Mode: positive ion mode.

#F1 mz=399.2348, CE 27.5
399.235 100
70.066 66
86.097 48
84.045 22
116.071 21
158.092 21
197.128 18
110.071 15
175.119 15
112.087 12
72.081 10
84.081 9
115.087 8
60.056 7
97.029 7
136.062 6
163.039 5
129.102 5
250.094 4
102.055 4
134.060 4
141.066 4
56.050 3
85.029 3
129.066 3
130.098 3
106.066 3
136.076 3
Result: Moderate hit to Pyroglutamylisoleucylarginine, CCC(C)C(NC(=O)C1CCC(=O)N1)C(=O)NC(CCCN=C(N)N)C(=O)O; C17H30N6O5 as [M+H]+. The formula is firmer than the structure. Class: Organic Polymers / Polypeptides. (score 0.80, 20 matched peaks).
Fragment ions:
  399.235 = precursor
  197.128 = C10H17N2O2+
  175.119 = C6H15N4O2+
  158.092 = C6H12N3O2+
  141.066 = C6H9N2O2+
  130.098 = C5H12N3O+
  129.066 = C5H9N2O2+
  116.071 = C5H10NO2+
  115.087 = C5H11N2O+
  112.087 = C5H10N3+
  110.071 = C5H8N3+
  86.097 = C5H12N+
  84.081 = C5H10N+
  84.045 = C4H6NO+
  72.081 = C4H10N+
  70.066 = C4H8N+

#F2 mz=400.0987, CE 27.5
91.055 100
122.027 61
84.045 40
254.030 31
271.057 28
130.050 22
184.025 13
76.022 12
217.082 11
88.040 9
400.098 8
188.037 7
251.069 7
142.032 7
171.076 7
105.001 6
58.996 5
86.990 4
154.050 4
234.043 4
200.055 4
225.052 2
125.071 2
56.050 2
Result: Ion C16H22N3O5S2+, likely [M+H]+ of C16H21N3O5S2; structure open. Likely class: Carboxylic acids and derivatives.
Fragment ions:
  400.098 = precursor
  271.057 = C11H15N2O2S2+
  254.030 = C11H12NO2S2+
  217.082 = C8H13N2O5+
  171.076 = C7H11N2O3+
  142.032 = C6H8NOS+
  130.050 = C5H8NO3+
  122.027 = C3H8NO2S+
  105.001 = C3H5O2S+
  91.055 = C7H7+
  88.040 = C3H6NO2+
  86.990 = C3H3OS+
  84.045 = C4H6NO+
  76.022 = C2H6NS+
  58.996 = C2H3S+

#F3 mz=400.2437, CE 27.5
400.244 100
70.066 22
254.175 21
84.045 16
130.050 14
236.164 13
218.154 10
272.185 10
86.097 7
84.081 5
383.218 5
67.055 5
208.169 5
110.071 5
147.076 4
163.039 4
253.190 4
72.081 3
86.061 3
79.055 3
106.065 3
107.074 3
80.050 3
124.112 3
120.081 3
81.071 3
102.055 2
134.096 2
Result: Ion formula probably C19H34N3O6+.
Fragment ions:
  400.244 = precursor
  383.218 = C19H31N2O6+ (NH3 lost)
  272.185 = C14H26NO4+
  254.175 = C14H24NO3+
  253.190 = C14H25N2O2+
  236.164 = C14H22NO2+
  218.154 = C14H20NO+
  208.169 = C13H22NO+
  163.039 = C9H7O3+
  147.076 = C5H11N2O3+
  134.096 = C9H12N+
  130.050 = C5H8NO3+
  124.112 = C8H14N+
  120.081 = C8H10N+
  110.071 = C5H8N3+
  107.074 = C7H9N+•
  106.065 = C7H8N+
  102.055 = C4H8NO2+
  86.097 = C5H12N+
  86.061 = C4H8NO+
  84.081 = C5H10N+
  84.045 = C4H6NO+
  81.071 = C6H9+
  80.050 = C5H6N+
  79.055 = C6H7+
  72.081 = C4H10N+
  70.066 = C4H8N+
  67.055 = C5H7+

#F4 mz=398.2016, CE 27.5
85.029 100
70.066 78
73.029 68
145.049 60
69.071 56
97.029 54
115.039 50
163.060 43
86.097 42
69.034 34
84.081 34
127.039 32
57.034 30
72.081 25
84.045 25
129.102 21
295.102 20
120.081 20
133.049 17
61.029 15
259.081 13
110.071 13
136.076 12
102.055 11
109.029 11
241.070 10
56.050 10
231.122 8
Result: Composition C16H32NO10+; not identified further. Likely class: Fatty Acyls.
Fragment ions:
  295.102 = C11H19O9+
  163.060 = C6H11O5+
  145.049 = C6H9O4+
  133.049 = C5H9O4+
  127.039 = C6H7O3+
  115.039 = C5H7O3+
  109.029 = C6H5O2+
  97.029 = C5H5O2+
  85.029 = C4H5O2+
  73.029 = C3H5O2+
  69.071 = C5H9+
  69.034 = C4H5O+
  61.029 = C2H5O2+
  57.034 = C3H5O+

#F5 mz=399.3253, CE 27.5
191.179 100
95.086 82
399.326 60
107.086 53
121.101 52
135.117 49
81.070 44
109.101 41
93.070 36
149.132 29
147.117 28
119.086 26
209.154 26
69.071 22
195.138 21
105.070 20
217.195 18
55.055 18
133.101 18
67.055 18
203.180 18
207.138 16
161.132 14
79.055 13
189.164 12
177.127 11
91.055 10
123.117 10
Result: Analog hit: Obeticholic acid | CCC1C(O)C2C3CCC(C(C)CCC(=O)O)C3(C)CCC2C2(C)CCC(O)CC12 | [M+H-2H2O]+ | delta +14.0157 | +CH2. That gives C27H43O2+. Probably one more CH2 (methylated form or homolog); the site is not known. The formula is firmer than the structure.
Fragment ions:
  399.326 = precursor
  217.195 = C16H25+
  209.154 = C13H21O2+
  207.138 = C13H19O2+
  203.180 = C15H23+
  195.138 = C12H19O2+
  191.179 = C14H23+
  189.164 = C14H21+
  177.127 = C12H17O+
  161.132 = C12H17+
  149.132 = C11H17+
  147.117 = C11H15+
  135.117 = C10H15+
  133.101 = C10H13+
  123.117 = C9H15+
  121.101 = C9H13+
  119.086 = C9H11+
  109.101 = C8H13+
  107.086 = C8H11+
  105.070 = C8H9+
  95.086 = C7H11+
  93.070 = C7H9+
  91.055 = C7H7+
  81.070 = C6H9+
  79.055 = C6H7+
  69.071 = C5H9+
  67.055 = C5H7+
  55.055 = C4H7+

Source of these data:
Species named by the depositors: Carica papaya
Instrument: Q Exactive
Dataset: Reference metabolome of Carica papaya, several tissues, redundant spectra removed
